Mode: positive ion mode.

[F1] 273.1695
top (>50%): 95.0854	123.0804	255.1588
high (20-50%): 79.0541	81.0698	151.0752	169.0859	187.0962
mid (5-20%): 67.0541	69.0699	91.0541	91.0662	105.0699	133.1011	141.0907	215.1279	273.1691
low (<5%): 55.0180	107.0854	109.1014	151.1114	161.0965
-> The ion is C14H25O5+. tR 281 s.
Peaks: 55.0180: C3H3O+; 67.0541: C5H7+; 69.0699: C5H9+; 79.0541: C6H7+; 81.0698: C6H9+; 91.0541: C7H7+; 95.0854: C7H11+; 105.0699: C8H9+; 107.0854: C8H11+; 109.1014: C8H13+; 123.0804: C8H11O+; 133.1011: C10H13+; 141.0907: C8H13O2+; 151.1114: C10H15O+; 161.0965: C11H13O+; 169.0859: C9H13O3+; 187.0962: C9H15O4+; 215.1279: C11H19O4+; 255.1588: C14H23O4+; 273.1691: C14H25O5+ precursor

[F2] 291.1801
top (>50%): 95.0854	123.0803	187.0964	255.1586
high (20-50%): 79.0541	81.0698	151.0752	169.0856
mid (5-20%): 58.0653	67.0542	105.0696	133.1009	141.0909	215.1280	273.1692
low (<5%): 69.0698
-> Likely formula C14H26O6 ([M+H]+, ion C14H27O6+). tR 281 s.
Peaks: 67.0542: C5H7+; 69.0698: C5H9+; 79.0541: C6H7+; 81.0698: C6H9+; 95.0854: C7H11+; 105.0696: C8H9+; 123.0803: C8H11O+; 133.1009: C10H13+; 141.0909: C8H13O2+; 151.0752: C9H11O2+; 187.0964: C9H15O4+; 215.1280: C11H19O4+; 255.1586: C14H23O4+; 273.1692: C14H25O5+

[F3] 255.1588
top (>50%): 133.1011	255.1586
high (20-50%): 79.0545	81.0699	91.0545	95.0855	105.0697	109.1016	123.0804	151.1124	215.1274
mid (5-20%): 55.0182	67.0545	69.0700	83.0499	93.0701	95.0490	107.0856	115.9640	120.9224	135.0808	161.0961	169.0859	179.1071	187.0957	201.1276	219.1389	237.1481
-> The ion is C14H23O4+. tR 281 s.
Peaks: 55.0182: C3H3O+; 67.0545: C5H7+; 69.0700: C5H9+; 79.0545: C6H7+; 81.0699: C6H9+; 83.0499: C5H7O+; 91.0545: C7H7+; 93.0701: C7H9+; 95.0490: C6H7O+; 95.0855: C7H11+; 105.0697: C8H9+; 107.0856: C8H11+; 109.1016: C8H13+; 123.0804: C8H11O+; 133.1011: C10H13+; 135.0808: C9H11O+; 151.1124: C10H15O+; 161.0961: C11H13O+; 169.0859: C9H13O3+; 179.1071: C11H15O2+; 187.0957: C9H15O4+; 201.1276: C14H17O+; 215.1274: C11H19O4+; 237.1481: C14H21O3+; 255.1586: C14H23O4+ precursor

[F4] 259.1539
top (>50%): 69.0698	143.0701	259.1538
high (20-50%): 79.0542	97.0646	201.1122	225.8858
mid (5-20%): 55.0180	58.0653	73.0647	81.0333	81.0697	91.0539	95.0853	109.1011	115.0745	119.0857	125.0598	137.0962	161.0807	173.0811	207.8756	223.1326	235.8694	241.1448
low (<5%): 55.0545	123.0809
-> Best ion formula, uncertain: C13H23O5+. tR 282 s.
Peaks: 55.0180: C3H3O+; 55.0545: C4H7+; 69.0698: C5H9+; 73.0647: C4H9O+; 79.0542: C6H7+; 81.0333: C5H5O+; 81.0697: C6H9+; 91.0539: C7H7+; 95.0853: C7H11+; 97.0646: C6H9O+; 109.1011: C8H13+; 115.0745: C6H11O2+; 119.0857: C9H11+; 123.0809: C8H11O+; 125.0598: C7H9O2+; 137.0962: C9H13O+; 143.0701: C7H11O3+; 161.0807: C7H13O4+; 173.0811: C8H13O4+; 201.1122: C10H17O4+; 223.1326: C13H19O3+; 259.1538: C13H23O5+ precursor

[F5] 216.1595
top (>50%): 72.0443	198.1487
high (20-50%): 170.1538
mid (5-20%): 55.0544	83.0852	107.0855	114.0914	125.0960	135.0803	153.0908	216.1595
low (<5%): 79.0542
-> Likely formula C11H21NO3 ([M+H]+, ion C11H22NO3+). tR 282 s.
Possible structures for C11H21NO3 [M+H]+ (probability): CN(C)C(=O)CCCCCCCC(=O)O (in silico): 22%; something else: 78%
Peaks: 55.0544: C4H7+; 72.0443: C3H6NO+; 79.0542: C6H7+; 83.0852: C6H11+; 107.0855: C8H11+; 114.0914: C6H12NO+; 125.0960: C8H13O+; 135.0803: C9H11O+; 153.0908: C9H13O2+; 170.1538: C10H20NO+; 198.1487: C11H20NO2+; 216.1595: C11H22NO3+ precursor

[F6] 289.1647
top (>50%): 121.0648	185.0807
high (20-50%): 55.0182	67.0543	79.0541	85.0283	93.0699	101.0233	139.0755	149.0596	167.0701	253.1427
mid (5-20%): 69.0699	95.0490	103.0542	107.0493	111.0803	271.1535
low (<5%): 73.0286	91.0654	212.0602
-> Likely formula C14H24O6 ([M+H]+, ion C14H25O6+). tR 283 s.
Peaks: 55.0182: C3H3O+; 67.0543: C5H7+; 69.0699: C5H9+; 73.0286: C3H5O2+; 79.0541: C6H7+; 85.0283: C4H5O2+; 93.0699: C7H9+; 95.0490: C6H7O+; 101.0233: C4H5O3+; 103.0542: C8H7+; 107.0493: C7H7O+; 111.0803: C7H11O+; 121.0648: C8H9O+; 139.0755: C8H11O2+; 149.0596: C9H9O2+; 185.0807: C9H13O4+; 253.1427: C14H21O4+; 271.1535: C14H23O5+

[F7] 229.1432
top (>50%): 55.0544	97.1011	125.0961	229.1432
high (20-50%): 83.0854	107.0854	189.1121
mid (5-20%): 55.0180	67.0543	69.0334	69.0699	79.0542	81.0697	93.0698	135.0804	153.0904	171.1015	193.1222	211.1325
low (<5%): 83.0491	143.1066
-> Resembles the [M+H-H2O]+ spectrum of Azelaic acid (O=C(O)CCCCCCCC(=O)O, m/z 171.1016); the precursor differs by +C3H6O. Ion formula C12H21O4+. Treat the relationship as a lead only. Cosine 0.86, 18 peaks. tR 302 s.
Peaks: 55.0180: C3H3O+; 55.0544: C4H7+; 67.0543: C5H7+; 69.0334: C4H5O+; 69.0699: C5H9+; 79.0542: C6H7+; 81.0697: C6H9+; 83.0491: C5H7O+; 83.0854: C6H11+; 93.0698: C7H9+; 97.1011: C7H13+; 107.0854: C8H11+; 125.0961: C8H13O+; 135.0804: C9H11O+; 171.1015: C9H15O3+; 193.1222: C12H17O2+; 229.1432: C12H21O4+ precursor

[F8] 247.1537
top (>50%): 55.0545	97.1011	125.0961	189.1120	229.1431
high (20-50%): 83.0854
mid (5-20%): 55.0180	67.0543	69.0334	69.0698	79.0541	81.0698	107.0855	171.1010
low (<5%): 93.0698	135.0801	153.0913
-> Likely formula C12H22O5 ([M+H]+, ion C12H23O5+). Class: Hydroxy acids and derivatives. tR 302 s.
Possible structures for C12H22O5 [M+H]+ (probability): 9-(3-hydroxypropoxy)-9-oxononanoic acid, O=C(O)CCCCCCCC(=O)OCCCO: 49%; 9-(2-hydroxypropoxy)-9-oxononanoic acid, CC(O)COC(=O)CCCCCCCC(=O)O: 15%; 9-(1-hydroxypropan-2-yloxy)-9-oxononanoic acid, CC(CO)OC(=O)CCCCCCCC(=O)O: 4%; something else: 32%
Peaks: 55.0180: C3H3O+; 55.0545: C4H7+; 67.0543: C5H7+; 69.0334: C4H5O+; 69.0698: C5H9+; 79.0541: C6H7+; 81.0698: C6H9+; 83.0854: C6H11+; 93.0698: C7H9+; 97.1011: C7H13+; 107.0855: C8H11+; 125.0961: C8H13O+; 135.0801: C9H11O+; 153.0913: C9H13O2+; 171.1010: C9H15O3+; 189.1120: C9H17O4+; 229.1431: C12H21O4+

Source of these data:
Organism: Mus musculus
Instrument: Q Exactive
Material: blood serum
Extract: 70% methanol
Genotype: wild type
Title: BAAT knockout mouse metabolome
MassIVE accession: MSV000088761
